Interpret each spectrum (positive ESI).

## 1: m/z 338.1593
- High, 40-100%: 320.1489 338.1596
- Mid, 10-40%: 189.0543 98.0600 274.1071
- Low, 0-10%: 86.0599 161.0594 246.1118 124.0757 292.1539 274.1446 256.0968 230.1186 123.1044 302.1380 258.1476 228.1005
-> Fragment formulas: 320.1489 C17H22NO5+, 274.1071 C15H16NO4+, 189.0543 C11H9O3+, 161.0594 C10H9O2+, 98.0600 C5H8NO+, 86.0599 C4H8NO+. C17H24NO6+; most likely C17H23NO6 as [M+H]+. No structure assigned. Estimated probability 0.85. tR 2.6 min.

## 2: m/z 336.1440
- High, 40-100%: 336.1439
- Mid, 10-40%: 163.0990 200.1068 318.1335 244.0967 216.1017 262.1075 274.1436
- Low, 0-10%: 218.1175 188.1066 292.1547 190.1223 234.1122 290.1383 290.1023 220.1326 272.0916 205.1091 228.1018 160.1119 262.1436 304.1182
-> C17H22NO6+; most likely C17H21NO6 as [M+H]+. No structure assigned. Estimated probability 0.94. tR 0.6 min.

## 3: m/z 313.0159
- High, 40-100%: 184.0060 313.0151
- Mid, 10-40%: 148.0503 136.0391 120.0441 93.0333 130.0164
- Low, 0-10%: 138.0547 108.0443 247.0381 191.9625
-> Peaks explained: 184.0060 C7H6NO3S+, 148.0503 C7H6N3O+, 136.0391 C7H6NO2+. C11H10ClN4O3S+; most likely C11H9ClN4O3S as [M+H]+. No structure assigned. Estimated probability 1.00. tR 2.8 min.
Possible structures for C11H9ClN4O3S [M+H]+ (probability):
  0.23 N-[4-[(6-chloropyridazin-3-yl)sulfamoyl]phenyl]formamide, O=CNc1ccc(S(=O)(=O)Nc2ccc(Cl)nn2)cc1 (in silico)
  0.77 none of these

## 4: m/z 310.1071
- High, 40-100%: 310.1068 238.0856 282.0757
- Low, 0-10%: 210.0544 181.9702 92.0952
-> Fragment formulas: 282.0757 C16H12NO4+, 238.0856 C15H12NO2+, 210.0544 C13H8NO2+. Ion formula C18H16NO4+; adduct and structure open. Estimated probability 0.98. tR 3.2 min.
Possible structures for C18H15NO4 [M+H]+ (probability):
  0.08 ethyl 4-(1,3-dioxo-4H-isoquinolin-2-yl)benzoate, CCOC(=O)c1ccc(N2C(=O)Cc3ccccc3C2=O)cc1
  0.03 ethyl 2-(4-hydroxyphenyl)-4-oxoquinoline-1-carboxylate, CCOC(=O)n1c(-c2ccc(O)cc2)cc(=O)c2ccccc21
  0.03 ethyl N-(2-oxo-3-phenylchromen-7-yl)carbamate, CCOC(=O)Nc1ccc2cc(-c3ccccc3)c(=O)oc2c1
  0.86 none of these

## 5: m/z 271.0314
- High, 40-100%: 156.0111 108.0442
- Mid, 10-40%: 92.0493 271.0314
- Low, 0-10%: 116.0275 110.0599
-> Fragment formulas: 156.0111 C6H6NO2S+, 116.0275 C3H6N3S+, 110.0599 C6H8NO+, 108.0442 C6H6NO+, 92.0493 C6H6N+. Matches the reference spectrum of sulfamethizole. Formula C9H10N4O2S2, ion [M+H]+, structure n1nc(C)sc1NS(=O)(=O)c1ccc(N)cc1. Class: Benzene and substituted derivatives. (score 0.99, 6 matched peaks). tR 2.5 min.

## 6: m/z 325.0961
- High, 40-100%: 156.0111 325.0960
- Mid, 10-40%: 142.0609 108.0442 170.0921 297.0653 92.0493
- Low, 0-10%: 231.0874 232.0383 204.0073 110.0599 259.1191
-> C13H17N4O4S+; most likely C13H16N4O4S as [M+H]+. No structure assigned. Likely class: Benzene and substituted derivatives. Estimated probability 1.00. tR 3.9 min.
Possible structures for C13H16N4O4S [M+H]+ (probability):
  0.09 CCOc1nc(NS(=O)(=O)c2ccc(N)cc2)cc(OC)n1 (in silico)
  0.05 CCOc1cc(NS(=O)(=O)c2ccc(N)cc2)nc(OC)n1 (in silico)
  0.03 CCOc1cc(OC)nc(NS(=O)(=O)c2ccc(N)cc2)n1 (in silico)
  0.83 none of these

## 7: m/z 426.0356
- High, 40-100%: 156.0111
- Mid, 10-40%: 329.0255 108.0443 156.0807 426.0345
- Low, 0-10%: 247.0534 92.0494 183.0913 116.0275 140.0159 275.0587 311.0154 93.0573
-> C15H16N5O4S3+; most likely C15H15N5O4S3 as [M+H]+. No structure assigned. Estimated probability 1.00. tR 3.5 min.
Possible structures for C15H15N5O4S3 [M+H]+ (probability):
  0.22 Cc1nnc(NS(=O)(=O)c2ccc(NS(=O)(=O)c3ccc(N)cc3)cc2)s1 (in silico)
  0.78 none of these

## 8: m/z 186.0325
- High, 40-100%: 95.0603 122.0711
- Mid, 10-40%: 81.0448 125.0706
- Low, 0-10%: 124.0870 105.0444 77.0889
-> Ion formula C6H8N3O2S+; adduct and structure open. Estimated probability 1.00. tR 2.3 min.

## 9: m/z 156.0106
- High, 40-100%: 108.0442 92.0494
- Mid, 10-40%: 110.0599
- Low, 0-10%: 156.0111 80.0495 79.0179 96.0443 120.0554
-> C6H7NO3S, seen as [M+H-H2O]+; assigned to Sulfanilic acid, Nc1ccc(S(=O)(=O)O)cc1. Likely class: Benzene and substituted derivatives. Estimated probability 0.96. tR 2.4 min.
Possible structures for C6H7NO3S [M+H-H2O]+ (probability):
  0.96 Sulfanilic acid, Nc1ccc(S(=O)(=O)O)cc1
  0.04 none of these

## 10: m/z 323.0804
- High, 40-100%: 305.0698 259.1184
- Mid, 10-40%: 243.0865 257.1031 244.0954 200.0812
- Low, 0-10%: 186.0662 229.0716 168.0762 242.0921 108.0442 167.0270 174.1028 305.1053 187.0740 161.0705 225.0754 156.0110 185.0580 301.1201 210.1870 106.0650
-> C13H15N4O4S+; most likely C13H14N4O4S as [M+H]+. No structure assigned. Estimated probability 0.98. tR 3.9 min.

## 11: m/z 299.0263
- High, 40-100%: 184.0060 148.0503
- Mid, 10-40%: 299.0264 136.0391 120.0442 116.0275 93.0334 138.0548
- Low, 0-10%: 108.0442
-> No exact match. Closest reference: sulfamethizole, Cc1nnc(NS(=O)(=O)c2ccc(N)cc2)s1 ([M+H]+ 271.0318), shifted by +27.9949 (+CO). Ion C10H11N4O3S2+, neutral C10H10N4O3S2. Treat the relationship as a lead only. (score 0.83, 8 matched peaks). tR 2.7 min.

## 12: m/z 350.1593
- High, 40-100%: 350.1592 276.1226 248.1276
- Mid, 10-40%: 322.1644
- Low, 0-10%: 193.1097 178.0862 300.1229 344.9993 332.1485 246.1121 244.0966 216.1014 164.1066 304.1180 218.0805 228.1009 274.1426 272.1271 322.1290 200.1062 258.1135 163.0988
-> C18H24NO6+; most likely C18H23NO6 as [M+H]+. No structure assigned. Estimated probability 0.76. tR 2.4 min.

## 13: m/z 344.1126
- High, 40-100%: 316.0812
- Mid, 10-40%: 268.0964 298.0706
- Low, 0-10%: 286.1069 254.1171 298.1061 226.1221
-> Peaks explained: 316.0812 C16H14NO6+, 268.0964 C16H14NO3+. C18H18NO6+; most likely C18H17NO6 as [M+H]+. No structure assigned. Estimated probability 0.70. tR 3.6 min.

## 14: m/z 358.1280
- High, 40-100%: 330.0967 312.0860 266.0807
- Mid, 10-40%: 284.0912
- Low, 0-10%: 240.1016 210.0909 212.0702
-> Fragment formulas: 330.0967 C17H16NO6+, 312.0860 C17H14NO5+, 284.0912 C16H14NO4+, 266.0807 C16H12NO3+. Tentative composition C19H20NO6+. Estimated probability 0.88. tR 4.0 min.

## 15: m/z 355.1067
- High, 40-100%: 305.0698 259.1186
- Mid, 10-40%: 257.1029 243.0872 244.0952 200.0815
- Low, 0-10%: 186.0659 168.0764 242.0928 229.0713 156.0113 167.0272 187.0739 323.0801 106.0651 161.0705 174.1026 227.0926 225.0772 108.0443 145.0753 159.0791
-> C14H19N4O5S+; most likely C14H18N4O5S as [M+H]+. No structure assigned. Estimated probability 0.95. tR 3.9 min.

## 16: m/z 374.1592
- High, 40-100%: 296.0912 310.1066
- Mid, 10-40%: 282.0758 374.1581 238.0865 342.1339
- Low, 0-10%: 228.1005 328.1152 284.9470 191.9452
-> C20H24NO6+; most likely C20H23NO6 as [M+H]+. No structure assigned. Estimated probability 0.95. tR 2.9 min.

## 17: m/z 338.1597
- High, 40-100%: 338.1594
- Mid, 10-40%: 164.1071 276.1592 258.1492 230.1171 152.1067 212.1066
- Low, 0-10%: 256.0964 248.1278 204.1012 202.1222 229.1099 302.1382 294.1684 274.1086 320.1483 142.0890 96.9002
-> C17H24NO6+ fits the precursor and fragments; [M+H]+ of C17H23NO6. Structure not assigned. tR 1.1 min.

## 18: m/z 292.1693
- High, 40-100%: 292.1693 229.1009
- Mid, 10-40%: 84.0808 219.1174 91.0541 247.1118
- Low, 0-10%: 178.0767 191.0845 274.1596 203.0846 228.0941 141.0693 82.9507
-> C20H22NO+; most likely C20H21NO as [M+H]+. No structure assigned. Likely class: Dibenzocycloheptenes. Estimated probability 0.93. tR 3.5 min.
Possible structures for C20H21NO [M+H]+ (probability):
  0.24 CN(C)CCC=C1c2ccccc2C2OC2c2ccccc21
  0.14 CN(C)CCC=C1c2ccccc2CC(=O)c2ccccc21 (in silico)
  0.62 none of these

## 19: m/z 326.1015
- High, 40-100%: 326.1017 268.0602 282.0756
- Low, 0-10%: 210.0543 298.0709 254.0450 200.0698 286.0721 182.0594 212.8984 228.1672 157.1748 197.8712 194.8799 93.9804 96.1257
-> Assigned ions: 282.0756 C16H12NO4+, 268.0602 C15H10NO4+, 210.0543 C13H8NO2+. Ion formula C18H16NO5+; adduct and structure open. Estimated probability 0.98. tR 2.5 min.

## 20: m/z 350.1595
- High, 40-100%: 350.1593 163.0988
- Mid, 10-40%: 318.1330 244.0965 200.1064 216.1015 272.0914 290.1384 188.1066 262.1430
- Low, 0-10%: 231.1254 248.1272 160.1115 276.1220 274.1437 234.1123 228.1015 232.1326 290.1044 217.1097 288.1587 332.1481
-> Peaks explained: 318.1330 C17H20NO5+, 244.0965 C14H14NO3+, 216.1015 C13H14NO2+, 200.1064 C13H14NO+. C18H24NO6+; most likely C18H23NO6 as [M+H]+. No structure assigned. Estimated probability 0.81. tR 1.9 min.

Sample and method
MS platform: Q Exactive
Study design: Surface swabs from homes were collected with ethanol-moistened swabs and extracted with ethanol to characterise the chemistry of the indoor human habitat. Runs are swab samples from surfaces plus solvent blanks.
Run type: blank
Study: Homechem LCMS data
